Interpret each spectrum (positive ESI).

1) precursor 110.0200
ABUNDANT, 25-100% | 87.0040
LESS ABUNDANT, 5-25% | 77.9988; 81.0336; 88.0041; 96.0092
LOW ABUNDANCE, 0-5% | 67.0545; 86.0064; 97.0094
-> Unassigned. tR 212 s.

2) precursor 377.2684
ABUNDANT, 25-100% | 323.2366 [C23H31O+ (3 H2O lost)]; 359.2583 [C23H35O3+ (H2O lost)]
LESS ABUNDANT, 5-25% | 93.0699 [C7H9+]; 95.0854 [C7H11+]; 107.0855 [C8H11+]; 109.1012 [C8H13+]; 121.1011 [C9H13+]; 125.0961 [C8H13O+]; 341.2477 [C23H33O2+ (2 H2O lost)]; 360.2599
-> Composition C23H37O4+; not identified further. tR 213 s.

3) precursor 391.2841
ABUNDANT, 25-100% | 215.1794 [C16H23+ (C8H16O4 lost)]; 309.2567 [C23H33+ (CH6O4 lost)]; 327.2677 [C23H35O+ (CH2O2 + H2O lost)]; 355.2631 [C24H35O2+ (2 H2O lost)]; 373.2736 [C24H37O3+ (H2O lost)]
LESS ABUNDANT, 5-25% | 95.0854 [C7H11+]; 107.0854 [C8H11+]; 121.1011 [C9H13+]; 147.1167 [C11H15+]; 337.2519 [C24H33O+ (3 H2O lost)]
-> [M+H]+, C24H38O4, CC(CCC(=O)O)C1CCC2C3CCC4CC(O)CCC4(C)C3CC(=O)C12C, 12-Ketolithocholic acid [level 2]. (Steroids and steroid derivatives). tR 213 s.

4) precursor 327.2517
ABUNDANT, 25-100% | 81.0700 [C6H9+]; 89.0597; 133.0859; 277.2157 [C18H29O2+ (CH6O2 lost)]
LESS ABUNDANT, 5-25% | 67.0545 [C5H7+]; 93.0699 [C7H9+]; 95.0855 [C7H11+]; 107.0855 [C8H11+]; 109.1012 [C8H13+]; 215.1796 [C16H23+ (C3H12O4 lost)]
-> Ion C19H35O4+, likely [M+H]+ of C19H34O4; structure open. tR 214 s.

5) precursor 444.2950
ABUNDANT, 25-100% | 59.0496 [C3H7O+]; 73.0286 [C3H5O2+]
LESS ABUNDANT, 5-25% | 89.0597 [C4H9O2+]; 93.0699 [C7H9+]; 95.0855 [C7H11+]; 99.0440 [C5H7O2+]; 107.0855 [C8H11+]; 125.0961 [C8H13O+]; 133.0860 [C6H13O3+]; 133.1010 [C10H13+]
-> Ion C23H42NO7+, likely [M+NH4]+ of C23H38O7; structure open. tR 215 s.

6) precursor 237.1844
ABUNDANT, 25-100% | 71.0494 [C4H7O+ (C11H18O lost)]; 81.0700 [C6H9+ (C9H16O2 lost)]; 127.1117 [C8H15O+ (C7H10O lost)]; 133.1012 [C10H13+ (C5H12O2 lost)]; 145.1012; 151.1117 [C10H15O+ (C5H10O lost)]; 155.1066 [C9H15O2+ (C6H10 lost)]
LESS ABUNDANT, 5-25% | 107.0855 [C8H11+ (C7H14O2 lost)]; 109.0648 [C7H9O+ (C8H16O lost)]; 109.1012 [C8H13+ (C7H12O2 lost)]
-> Composition C15H25O2+; not identified further. tR 215 s.

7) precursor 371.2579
ABUNDANT, 25-100% | 89.0598; 133.0859; 353.2477 [C24H33O2+ (H2O lost)]
LESS ABUNDANT, 5-25% | 73.0287 [C3H5O2+]; 95.0855 [C7H11+]; 107.0855 [C8H11+]; 177.1124; 227.1266; 335.2361 [C24H31O+ (2 H2O lost)]; 371.2590 [C24H35O3+ (precursor)]
-> Composition C24H35O3+; not identified further. Likely class: Steroids and steroid derivatives. May be an in-source fragment. tR 216 s.

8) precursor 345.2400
ABUNDANT, 25-100% | 89.0597; 145.1012 [C11H13+]; 147.1168 [C11H15+ (C11H18O3 lost)]; 159.1169 [C12H15+ (C10H18O3 lost)]; 253.1948 [C19H25+ (C3H8O3 lost)]; 269.1896 [C19H25O+ (C3H8O2 lost)]; 271.2053 [C19H27O+ (C3H6O2 lost)]; 281.2257 [C21H29+ (CH2O2 + H2O lost)]; 299.2362 [C21H31O+ (CH2O2 lost)]; 327.2318 [C22H31O2+ (H2O lost)]
-> Composition C22H33O3+; not identified further. tR 217 s.
Possible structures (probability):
- Dinorhyocholic acid, CC(C(=O)O)C1CCC2C3C(O)C(O)C4CC(O)CCC4(C)C3CCC12C as [M+H-2H2O]+ (0.17)
- CC1C(=O)OC2CC3C4CCC5CC6OC6CC5(C)C4CCC3(C)C21 as [M+H]+ (0.09)
- CC1C(=O)OC2CC3C4CCC5CC(O)C(O)CC5(C)C4CCC3(C)C21 as [M+H-H2O]+ (0.07)
- CC(C(=O)O)C1CCC2C3CC(=O)C45CC4CCC5(C)C3CCC12C as [M+H]+ (0.04)
- CC1C(=O)OC2CC3C4CCC5CC(=O)CCC5(C)C4CCC3(C)C21 as [M+H]+ (0.04)
- other (0.59)

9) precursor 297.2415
ABUNDANT, 25-100% | 57.0703 [C4H9+]; 67.0545 [C5H7+]; 81.0700 [C6H9+]; 83.0856 [C6H11+]; 87.0441 [C4H7O2+]; 95.0855 [C7H11+]; 109.1011 [C8H13+ (C10H20O3 lost)]; 121.1011 [C9H13+ (C9H20O3 lost)]; 127.1117 [C8H15O+ (C10H18O2 lost)]; 279.2314 [C18H31O2+ (H2O lost)]
-> Composition C18H33O3+; not identified further. tR 218 s.

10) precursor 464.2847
ABUNDANT, 25-100% | 97.1012 [C7H13+]; 125.0961 [C8H13O+]; 189.1121 [C9H17O4+]; 203.1276 [C10H19O4+]; 227.1279 [C12H19O4+]; 245.1381 [C12H21O5+]; 259.1534 [C13H23O5+]; 429.2487 [C22H37O8+ (H2O + NH3 lost)]
LESS ABUNDANT, 5-25% | 107.0855 [C8H11+]; 171.1017 [C9H15O3+]
-> Ion C22H42NO9+, likely [M+NH4]+ of C22H38O9; structure open. tR 218 s.
Possible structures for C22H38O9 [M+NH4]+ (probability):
- COC(=O)CCCCCCCC(=O)OCC(O)COC(=O)CCCCCCCC(=O)O (in silico) (0.05)
- COC(=O)CCCCCCCC(=O)OC(CO)COC(=O)CCCCCCCC(=O)O (in silico) (0.04)
- COC(=O)CCCCCCCC(=O)OCC(CO)OC(=O)CCCCCCCC(=O)O (in silico) (0.04)
- other (0.87)

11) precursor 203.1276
ABUNDANT, 25-100% | 97.1012 [C7H13+ (C3H6O4 lost)]; 107.0855 [C8H11+ (C2H8O4 lost)]; 125.0961 [C8H13O+ (C2H6O3 lost)]
LESS ABUNDANT, 5-25% | 55.0547 [C4H7+ (C6H12O4 lost)]; 67.0546 [C5H7+ (C5H12O4 lost)]; 83.0857 [C6H11+ (C4H8O4 lost)]; 93.0699 [C7H9+ (C3H10O4 lost)]; 135.0804 [C9H11O+ (CH8O3 lost)]; 153.0911 [C9H13O2+ (CH6O2 lost)]; 203.1277 [C10H19O4+ (precursor)]
-> Composition C10H19O4+; not identified further. May be an in-source fragment. tR 219 s.

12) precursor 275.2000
ABUNDANT, 25-100% | 81.0701 [C6H9+ (C12H18O2 lost)]; 93.0699 [C7H9+ (C11H18O2 lost)]; 95.0855 [C7H11+ (C11H16O2 lost)]; 119.0856 [C9H11+ (C9H16O2 lost)]; 121.1012 [C9H13+ (C9H14O2 lost)]; 137.0962 [C9H13O+ (C9H14O lost)]; 159.1169 [C12H15+ (C6H12O2 lost)]; 173.1326 [C13H17+ (C5H10O2 lost)]; 211.2059; 275.2010 [C18H27O2+ (precursor)]
-> Composition C18H27O2+; not identified further. tR 221 s.

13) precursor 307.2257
ABUNDANT, 25-100% | 81.0701 [C6H9+]; 87.0441 [C4H7O2+]; 93.0699 [C7H9+]; 95.0855 [C7H11+]; 107.0855 [C8H11+]; 127.1119 [C8H15O+ (C11H16O2 lost)]; 135.0804 [C9H11O+ (C10H20O2 lost)]; 147.1168 [C11H15+ (C8H16O3 lost)]; 153.0910 [C9H13O2+ (C10H18O lost)]; 289.2160 [C19H29O2+ (H2O lost)]
-> Ion C19H31O3+, likely [M+H]+ of C19H30O3; structure open. tR 221 s.

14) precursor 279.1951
ABUNDANT, 25-100% | 69.0702 [C5H9+]; 81.0700 [C6H9+ (C11H18O3 lost)]; 93.0699 [C7H9+ (C10H18O3 lost)]; 95.0855 [C7H11+ (C10H16O3 lost)]; 109.1011 [C8H13+ (C9H14O3 lost)]; 111.1168 [C8H15+ (C9H12O3 lost)]; 121.1012 [C9H13+ (C8H14O3 lost)]; 125.0597 [C7H9O2+ (C10H18O lost)]; 165.0910 [C10H13O2+ (C7H14O lost)]; 279.1955 [C17H27O3+ (precursor)]
-> Composition C17H27O3+; not identified further. tR 221 s.

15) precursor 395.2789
ABUNDANT, 25-100% | 99.0440 [C5H7O2+]; 107.0854 [C8H11+]; 125.0961 [C8H13O+]; 127.1116 [C8H15O+]; 155.1065 [C9H15O2+]; 189.1276 [C13H17O+]
LESS ABUNDANT, 5-25% | 95.0855 [C7H11+]; 109.1012 [C8H13+]; 133.1011 [C10H13+]; 149.0963 [C10H13O+]
-> Composition C23H39O5+; not identified further. tR 222 s.

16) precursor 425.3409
ABUNDANT, 25-100% | 81.0700 [C6H9+]; 95.0855 [C7H11+]; 99.0440 [C5H7O2+]; 107.0855 [C8H11+]; 109.1012 [C8H13+]; 119.0855 [C9H11+]; 121.1012 [C9H13+]; 133.1012 [C10H13+]; 147.1169 [C11H15+]; 189.1638 [C14H21+]
-> Composition C29H45O2+; not identified further. tR 223 s.

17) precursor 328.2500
ABUNDANT, 25-100% | 89.0598; 99.0441 [C5H7O2+]; 133.0860
LESS ABUNDANT, 5-25% | 73.0287 [C3H5O2+]; 81.0700 [C6H9+]; 93.0699 [C7H9+]; 95.0855 [C7H11+]; 107.0855 [C8H11+]; 147.1169 [C11H15+ (C7H19NO4 lost)]; 283.1748
-> Ion C18H34NO4+, likely [M+NH4]+ of C18H30O4; structure open. tR 226 s.

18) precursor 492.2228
ABUNDANT, 25-100% | 105.0335 [C7H5O+]; 149.0235 [C8H5O3+]; 163.0754 [C10H11O2+]
LESS ABUNDANT, 5-25% | 59.0496 [C3H7O+]; 89.0598 [C4H9O2+]; 149.0598 [C9H9O2+]
LOW ABUNDANCE, 0-5% | 117.0908 [C6H13O2+]; 164.0786; 193.0859 [C11H13O3+]; 295.1172 [C15H19O6+ (C10H15NO3 lost)]
-> Ion C25H34NO9+, likely [M+NH4]+ of C25H30O9; structure open. Likely class: Benzene and substituted derivatives. tR 228 s.

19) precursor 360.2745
ABUNDANT, 25-100% | 95.0855 [C7H11+]; 109.1012 [C8H13+]; 125.0961 [C8H13O+]; 155.1067 [C9H15O2+]; 157.1223 [C9H17O2+]; 173.1174 [C9H17O3+ (C10H21NO2 lost)]; 187.1329 [C10H19O3+ (C9H19NO2 lost)]; 193.1225 [C12H17O2+ (C7H21NO3 lost)]; 293.2107 [C18H29O3+ (CH9NO2 lost)]; 325.2372 [C19H33O4+ (H2O + NH3 lost)]
-> Ion C19H38NO5+, likely [M+NH4]+ of C19H34O5; structure open. Likely class: Fatty Acyls. tR 229 s.

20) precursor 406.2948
ABUNDANT, 25-100% | 147.1168 [C11H15+]; 325.2523 [C23H33O+ (CH7NO3 lost)]; 371.2583 [C24H35O3+ (H2O + NH3 lost)]
LESS ABUNDANT, 5-25% | 145.1013 [C11H13+]; 307.2413 [C23H31+ (CH9NO4 lost)]; 326.2557; 335.2368 [C24H31O+ (H9NO3 lost)]; 353.2477 [C24H33O2+ (2 H2O + NH3 lost)]; 372.2618; 389.2686 [C24H37O4+ (NH3 lost)]
-> Composition C24H40NO4+; not identified further. Likely class: Steroids and steroid derivatives. tR 230 s.

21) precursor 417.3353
ABUNDANT, 25-100% | 119.0856 [C9H11+]; 120.0889
LESS ABUNDANT, 5-25% | 81.0700 [C6H9+]; 89.0597; 107.0856 [C8H11+]; 109.1012 [C8H13+]; 121.0922; 133.0859; 215.1797 [C16H23+]; 381.3155 [C27H41O+ (2 H2O lost)]
-> Composition C27H45O3+; not identified further. Likely class: Steroids and steroid derivatives. tR 231 s.

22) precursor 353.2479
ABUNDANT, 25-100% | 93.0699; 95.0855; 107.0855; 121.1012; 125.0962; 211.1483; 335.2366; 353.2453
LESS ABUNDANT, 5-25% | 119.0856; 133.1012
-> Not annotated. tR 231 s.

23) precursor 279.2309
ABUNDANT, 25-100% | 67.0545 [C5H7+]; 71.0858 [C5H11+]; 81.0700 [C6H9+ (C12H22O2 lost)]; 93.0699 [C7H9+ (C11H22O2 lost)]; 95.0855 [C7H11+ (C11H20O2 lost)]; 99.0803 [C6H11O+ (C12H20O lost)]; 107.0855 [C8H11+ (C10H20O2 lost)]; 109.1011 [C8H13+ (C10H18O2 lost)]; 113.0960 [C7H13O+ (C11H18O lost)]; 279.2315 [C18H31O2+ (precursor)]
-> Composition C18H31O2+; not identified further. Likely class: Fatty Acyls. tR 232 s.

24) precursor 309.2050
ABUNDANT, 25-100% | 71.0858 [C5H11+]; 81.0700 [C6H9+]; 93.0699 [C7H9+]; 95.0855 [C7H11+]; 99.0805 [C6H11O+]; 107.0855 [C8H11+]; 121.1011 [C9H13+ (C9H16O4 lost)]; 277.2156; 291.1950 [C18H27O3+ (H2O lost)]; 309.2043 [C18H29O4+ (precursor)]
-> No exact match. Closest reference: FA 18:3;O ([M+H]+ 295.2268), shifted by +13.9793 (+O -H2). Ion C18H29O4+, neutral C18H28O4. Suggests CH2 oxidized to a carbonyl. Treat the relationship as a lead only. tR 232 s.

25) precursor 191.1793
ABUNDANT, 25-100% | 95.0855 [C7H11+ (C7H12 lost)]; 109.1011 [C8H13+ (C6H10 lost)]; 121.1012 [C9H13+ (C5H10 lost)]; 135.1168 [C10H15+ (C4H8 lost)]; 191.1794 [C14H23+ (precursor)]
LESS ABUNDANT, 5-25% | 69.0701 [C5H9+ (C9H14 lost)]; 93.0699 [C7H9+ (C7H14 lost)]; 97.0284; 107.0855 [C8H11+ (C6H12 lost)]; 149.1325 [C11H17+ (C3H6 lost)]
-> Composition C14H23+; not identified further. tR 234 s.

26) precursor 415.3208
ABUNDANT, 25-100% | 81.0700 [C6H9+]; 89.0597; 109.1012 [C8H13+]; 133.0859; 213.1638 [C16H21+]; 231.1742 [C16H23O+ (C11H20O2 lost)]; 397.3101 [C27H41O2+ (H2O lost)]
LESS ABUNDANT, 5-25% | 95.0855 [C7H11+]; 119.0855 [C9H11+]; 379.2996 [C27H39O+ (2 H2O lost)]
-> Composition C27H43O3+; not identified further. Likely class: Steroids and steroid derivatives. tR 234 s.

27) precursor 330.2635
ABUNDANT, 25-100% | 67.0545 [C5H7+]; 69.0701 [C5H9+]; 81.0700 [C6H9+]; 83.0857 [C6H11+]; 93.0699 [C7H9+]; 95.0855 [C7H11+]; 107.0855 [C8H11+]; 109.1012 [C8H13+]; 173.1174 [C9H17O3+ (C9H19NO lost)]; 277.2157 [C18H29O2+ (2 H2O + NH3 lost)]
-> Composition C18H36NO4+; not identified further. tR 237 s.

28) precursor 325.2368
ABUNDANT, 25-100% | 71.0858 [C5H11+]; 81.0699 [C6H9+]; 95.0855 [C7H11+]; 99.0804 [C6H11O+]; 107.0855 [C8H11+]; 109.1012 [C8H13+]; 133.1011 [C10H13+ (C9H20O4 lost)]; 149.0962 [C10H13O+ (C9H20O3 lost)]; 275.1999 [C18H27O2+ (CH6O2 lost)]; 307.2260 [C19H31O3+ (H2O lost)]
-> Ion C19H33O4+, likely [M+H]+ of C19H32O4; structure open. tR 239 s.

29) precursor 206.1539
ABUNDANT, 25-100% | 71.0858 [C5H11+ (C8H9NO lost)]; 99.0805 [C6H11O+ (C7H9N lost)]; 164.1434 [C11H18N+ (C2H2O lost)]; 206.1540 [C13H20NO+ (precursor)]
LESS ABUNDANT, 5-25% | 73.0287; 108.0810 [C7H10N+ (C6H10O lost)]; 115.9642; 119.0856 [C9H11+ (C4H9NO lost)]; 147.1170 [C11H15+ (C2H5NO lost)]; 149.0962 [C10H13O+ (C3H7N lost)]
-> Ion C13H20NO+, likely [M+H]+ of C13H19NO; structure open. tR 239 s.

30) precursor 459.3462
ABUNDANT, 25-100% | 89.0597; 133.0859
LESS ABUNDANT, 5-25% | 95.0855 [C7H11+]; 119.0856 [C9H11+]; 133.1013 [C10H13+]; 161.1324 [C12H17+]; 175.1482 [C13H19+]; 177.1638 [C13H21+]; 187.1481 [C14H19+]; 189.1638 [C14H21+]
-> Ion C29H47O4+, likely [M+H]+ of C29H46O4; structure open. tR 240 s.

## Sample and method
Source given for the study: environmental samples
Mass spectrometer: Q Exactive
Preparation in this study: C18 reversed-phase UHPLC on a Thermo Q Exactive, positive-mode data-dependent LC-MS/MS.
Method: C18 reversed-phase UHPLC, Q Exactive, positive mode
Title: EMP 500 Metabolomics
Accession: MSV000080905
